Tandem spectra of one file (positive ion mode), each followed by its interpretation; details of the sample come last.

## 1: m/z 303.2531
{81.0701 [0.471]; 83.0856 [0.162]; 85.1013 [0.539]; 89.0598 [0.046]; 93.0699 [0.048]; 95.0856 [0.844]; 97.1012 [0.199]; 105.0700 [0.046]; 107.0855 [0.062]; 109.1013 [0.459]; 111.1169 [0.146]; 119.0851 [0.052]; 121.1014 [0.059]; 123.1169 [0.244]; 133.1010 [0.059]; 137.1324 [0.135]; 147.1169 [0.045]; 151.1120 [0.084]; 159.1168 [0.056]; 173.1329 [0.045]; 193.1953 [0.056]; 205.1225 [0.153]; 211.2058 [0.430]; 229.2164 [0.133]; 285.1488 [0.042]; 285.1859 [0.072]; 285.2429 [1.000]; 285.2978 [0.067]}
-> [M+H]+ of C17H34O4. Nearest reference: MG 14:0; the fit is partial. The spectrum gives chain length, not branching or attachment site. Belongs to monoacylglycerol. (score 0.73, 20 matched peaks). Retention 10.1 min.
Peak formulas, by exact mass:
- 285.2429 C17H33O3+
- 229.2164 C14H29O2+
- 211.2058 C14H27O+
- 193.1953 C14H25+
- 137.1324 C10H17+
- 123.1169 C9H15+
- 111.1169 C8H15+
- 109.1013 C8H13+
- 97.1012 C7H13+
- 95.0856 C7H11+
- 85.1013 C6H13+
- 83.0856 C6H11+
- 81.0701 C6H9+

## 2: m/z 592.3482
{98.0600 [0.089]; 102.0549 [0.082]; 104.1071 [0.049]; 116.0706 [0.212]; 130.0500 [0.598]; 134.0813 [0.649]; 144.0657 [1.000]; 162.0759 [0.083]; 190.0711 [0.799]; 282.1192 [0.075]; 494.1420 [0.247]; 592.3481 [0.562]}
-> Formula only (level 4): ion C32H50NO9+; adduct uncertain. Retention 10.1 min.
Peak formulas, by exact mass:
- 592.3481 precursor
- 282.1192 C10H20NO8+
- 190.0711 C7H12NO5+
- 162.0759 C6H12NO4+
- 144.0657 C6H10NO3+
- 134.0813 C5H12NO3+
- 130.0500 C5H8NO3+
- 116.0706 C5H10NO2+
- 104.1071 C5H14NO+
- 102.0549 C4H8NO2+
- 98.0600 C5H8NO+

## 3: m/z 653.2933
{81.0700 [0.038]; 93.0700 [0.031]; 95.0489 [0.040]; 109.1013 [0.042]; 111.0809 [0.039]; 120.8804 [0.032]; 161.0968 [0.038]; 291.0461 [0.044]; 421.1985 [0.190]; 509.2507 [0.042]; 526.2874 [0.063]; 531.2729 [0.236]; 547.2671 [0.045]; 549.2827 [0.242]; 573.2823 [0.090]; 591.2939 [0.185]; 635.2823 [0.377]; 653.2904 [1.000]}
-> Composition C34H46NaO11+; not identified further. Estimated probability 0.90. Retention 10.2 min.
Peak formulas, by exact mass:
- 653.2904 precursor
- 635.2823 C34H44NaO10+
- 591.2939 C33H44NaO8+
- 573.2823 C33H42NaO7+
- 549.2827 C31H42NaO7+
- 547.2671 C31H40NaO7+
- 509.2507 C28H38NaO7+
- 421.1985 C24H30NaO5+
- 161.0968 C11H13O+
- 111.0809 C7H11O+
- 109.1013 C8H13+
- 95.0489 C6H7O+
- 93.0700 C7H9+
- 81.0700 C6H9+

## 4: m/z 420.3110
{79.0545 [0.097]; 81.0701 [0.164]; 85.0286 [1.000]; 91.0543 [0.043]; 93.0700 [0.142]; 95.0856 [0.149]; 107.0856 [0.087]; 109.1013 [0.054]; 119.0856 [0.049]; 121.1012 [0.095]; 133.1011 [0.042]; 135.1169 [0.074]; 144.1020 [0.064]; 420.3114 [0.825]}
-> Composition C25H42NO4+; not identified further. Likely class: Fatty Acyls. Estimated probability 1.00. Retention 9.9 min.
Peak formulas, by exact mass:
- 420.3114 precursor
- 144.1020 C7H14NO2+
- 135.1169 C10H15+
- 133.1011 C10H13+
- 121.1012 C9H13+
- 119.0856 C9H11+
- 109.1013 C8H13+
- 107.0856 C8H11+
- 95.0856 C7H11+
- 93.0700 C7H9+
- 91.0543 C7H7+
- 85.0286 C4H5O2+
- 81.0701 C6H9+
- 79.0545 C6H7+

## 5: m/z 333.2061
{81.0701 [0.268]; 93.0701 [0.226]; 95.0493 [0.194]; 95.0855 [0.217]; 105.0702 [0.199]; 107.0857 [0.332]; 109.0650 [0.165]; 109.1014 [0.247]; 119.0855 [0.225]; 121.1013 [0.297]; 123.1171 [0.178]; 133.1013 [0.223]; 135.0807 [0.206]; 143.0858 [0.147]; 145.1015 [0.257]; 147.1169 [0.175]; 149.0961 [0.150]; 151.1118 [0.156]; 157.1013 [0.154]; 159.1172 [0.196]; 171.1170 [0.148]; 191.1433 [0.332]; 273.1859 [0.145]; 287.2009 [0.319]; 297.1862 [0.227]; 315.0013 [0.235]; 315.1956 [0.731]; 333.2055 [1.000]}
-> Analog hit: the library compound | C=C1CCC2C(C)(C(=O)O)CCCC2(C)C1CCC(=CCO)CO | [M+H-H2O]+ | delta +13.9793 | +O -H2. That gives C20H29O4+. Treat the relationship as a lead only. Retention 9.9 min.
Peak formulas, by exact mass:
- 333.2055 precursor
- 315.1956 C20H27O3+
- 287.2009 C19H27O2+
- 191.1433 C13H19O+
- 171.1170 C13H15+
- 159.1172 C12H15+
- 157.1013 C12H13+
- 151.1118 C10H15O+
- 149.0961 C10H13O+
- 147.1169 C11H15+
- 145.1015 C11H13+
- 143.0858 C11H11+
- 135.0807 C9H11O+
- 133.1013 C10H13+
- 123.1171 C9H15+
- 121.1013 C9H13+
- 119.0855 C9H11+
- 109.1014 C8H13+
- 109.0650 C7H9O+
- 107.0857 C8H11+
- 105.0702 C8H9+
- 95.0855 C7H11+
- 95.0493 C6H7O+
- 93.0701 C7H9+
- 81.0701 C6H9+

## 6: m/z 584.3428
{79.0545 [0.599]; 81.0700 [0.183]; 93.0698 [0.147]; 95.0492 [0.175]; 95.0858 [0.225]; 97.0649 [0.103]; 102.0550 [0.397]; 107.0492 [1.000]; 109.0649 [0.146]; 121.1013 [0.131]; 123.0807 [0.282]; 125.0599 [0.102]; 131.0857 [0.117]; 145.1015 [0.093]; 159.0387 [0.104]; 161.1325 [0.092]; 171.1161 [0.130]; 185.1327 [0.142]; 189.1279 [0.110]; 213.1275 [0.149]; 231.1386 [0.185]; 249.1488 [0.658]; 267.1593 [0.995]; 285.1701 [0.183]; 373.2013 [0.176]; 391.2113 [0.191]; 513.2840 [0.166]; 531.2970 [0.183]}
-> Composition C30H50NO10+; not identified further. Estimated probability 0.99. Retention 10.0 min.
Peak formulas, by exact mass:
- 531.2970 C30H43O8+
- 513.2840 C30H41O7+
- 391.2113 C22H31O6+
- 285.1701 C15H25O5+
- 267.1593 C15H23O4+
- 249.1488 C15H21O3+
- 231.1386 C15H19O2+
- 213.1275 C15H17O+
- 189.1279 C13H17O+
- 185.1327 C14H17+
- 171.1161 C13H15+
- 161.1325 C12H17+
- 145.1015 C11H13+
- 131.0857 C10H11+
- 125.0599 C7H9O2+
- 123.0807 C8H11O+
- 121.1013 C9H13+
- 109.0649 C7H9O+
- 107.0492 C7H7O+
- 97.0649 C6H9O+
- 95.0858 C7H11+
- 95.0492 C6H7O+
- 93.0698 C7H9+
- 81.0700 C6H9+
- 79.0545 C6H7+

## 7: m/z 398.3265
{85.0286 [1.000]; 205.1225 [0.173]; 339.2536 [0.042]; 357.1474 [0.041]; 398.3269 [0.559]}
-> Level 3: CAR 16:1 | C23H43NO4 | [M+H]+. Double-bond position and branching are not determined. Retention 10.2 min.
Peak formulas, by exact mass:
- 398.3269 precursor
- 339.2536 C20H35O4+
- 205.1225 C13H17O2+
- 85.0286 C4H5O2+

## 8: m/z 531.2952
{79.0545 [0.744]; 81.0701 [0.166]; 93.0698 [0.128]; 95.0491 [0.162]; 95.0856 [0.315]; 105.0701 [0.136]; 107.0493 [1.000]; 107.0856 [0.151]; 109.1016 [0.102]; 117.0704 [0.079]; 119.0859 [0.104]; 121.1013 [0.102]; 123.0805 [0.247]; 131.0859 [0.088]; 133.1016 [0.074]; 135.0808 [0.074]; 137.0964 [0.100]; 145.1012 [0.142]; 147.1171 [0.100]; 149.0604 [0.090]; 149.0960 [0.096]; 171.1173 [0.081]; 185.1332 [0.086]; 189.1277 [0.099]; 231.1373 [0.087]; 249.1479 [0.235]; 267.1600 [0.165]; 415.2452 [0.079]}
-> Composition C30H43O8+; not identified further. Estimated probability 0.99. Retention 10.0 min.
Peak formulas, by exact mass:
- 267.1600 C15H23O4+
- 249.1479 C15H21O3+
- 231.1373 C15H19O2+
- 189.1277 C13H17O+
- 185.1332 C14H17+
- 171.1173 C13H15+
- 149.0960 C10H13O+
- 149.0604 C9H9O2+
- 147.1171 C11H15+
- 145.1012 C11H13+
- 137.0964 C9H13O+
- 135.0808 C9H11O+
- 133.1016 C10H13+
- 131.0859 C10H11+
- 123.0805 C8H11O+
- 121.1013 C9H13+
- 119.0859 C9H11+
- 117.0704 C9H9+
- 109.1016 C8H13+
- 107.0856 C8H11+
- 107.0493 C7H7O+
- 105.0701 C8H9+
- 95.0856 C7H11+
- 95.0491 C6H7O+
- 93.0698 C7H9+
- 81.0701 C6H9+
- 79.0545 C6H7+

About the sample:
Source given for the study: environmental samples
Acquired on: Q Exactive
Extract: solid phase extraction (PPL), methanol
Method: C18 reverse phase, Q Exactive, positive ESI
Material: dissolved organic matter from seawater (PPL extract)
Data set: Lab ETNP 2017 and 2018
